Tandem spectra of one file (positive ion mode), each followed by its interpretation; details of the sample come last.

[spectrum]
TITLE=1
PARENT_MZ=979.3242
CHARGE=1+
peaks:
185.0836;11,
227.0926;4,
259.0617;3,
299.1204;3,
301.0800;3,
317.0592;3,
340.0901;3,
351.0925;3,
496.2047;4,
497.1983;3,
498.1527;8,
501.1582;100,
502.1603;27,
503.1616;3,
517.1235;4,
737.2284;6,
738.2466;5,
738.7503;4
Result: Composition C40H60NaO26+; not identified further. RT 2.3 min.

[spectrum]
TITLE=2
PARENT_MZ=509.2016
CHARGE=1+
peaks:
99.0449;3,
123.0422;6 (C7H7O2+),
181.0496;100 (C9H9O4+),
181.0950;4,
182.0520;11,
199.0594;12 (C9H11O5+),
200.0626;4,
201.0710;3,
233.1129;3,
241.0606;3,
297.1361;3,
297.2099;3,
298.1675;5,
325.0921;11 (C15H17O8+),
343.1022;14 (C15H19O9+),
344.1035;7,
412.1043;4,
473.2589;3
Result: Likely formula C25H32O11 ([M+H]+, ion C25H33O11+). RT 3.3 min.

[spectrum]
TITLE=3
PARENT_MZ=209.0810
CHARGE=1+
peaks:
110.0348;8,
133.1060;6,
135.0453;9 (C8H7O2+),
145.0295;7 (C9H5O2+),
147.1107;6,
148.0542;7,
149.0581;11 (C9H9O2+),
149.0956;7,
159.0462;6,
166.0612;8,
175.1357;6,
176.0620;6,
177.0542;21 (C10H9O3+),
181.0878;12 (C10H13O3+),
191.0714;50 (C11H11O3+),
191.1100;7,
191.1375;6,
209.0813;100 (precursor)
Result: Composition C11H13O4+; not identified further. RT 3.1 min.
Candidates for C11H12O4 [M+H]+, with the chance of each: Sinapaldehyde, COc1cc(C=CC=O)cc(OC)c1O (0.21); Citreopyrone F, COc1cc(=O)oc(C=CC(C)=O)c1C (0.05); other (0.74)

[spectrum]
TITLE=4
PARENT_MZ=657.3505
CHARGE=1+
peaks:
125.0956;42 (C8H13O+),
171.0976;25 (C10H13F2+),
189.0945;34,
189.1135;41 (C9H17O4+),
190.1657;26,
225.1092;43,
227.1256;59,
373.6717;26,
397.2197;52,
415.2281;37,
451.2270;39,
452.2272;35,
469.2401;78,
470.2388;30,
472.2707;30,
621.3193;46,
639.3383;100 (C40H45F2N2O3+),
657.3516;27 (precursor)
Result: Formula only (level 4): C40H46F2N2O4, [M+H]+. RT 5.3 min.

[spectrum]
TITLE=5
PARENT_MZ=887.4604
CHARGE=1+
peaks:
164.0755;17,
207.0640;15,
232.0717;15,
246.1493;17,
255.1195;18,
261.1304;15,
267.1211;15,
273.1863;15 (C18H25O2+),
311.0882;16,
387.1472;15,
455.2236;100,
456.2317;22,
458.2056;21,
487.1639;18,
527.2382;15 (C22H39O14+),
572.7172;15,
617.1896;15,
628.7210;15
Result: Best ion formula, uncertain: C42H72NaO18+. RT 4.3 min.

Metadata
Acquired on: maXis
Run type: blank
Method: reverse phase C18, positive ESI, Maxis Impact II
Study: Lululemon clothes study
Keywords: clothes, beauty
Repository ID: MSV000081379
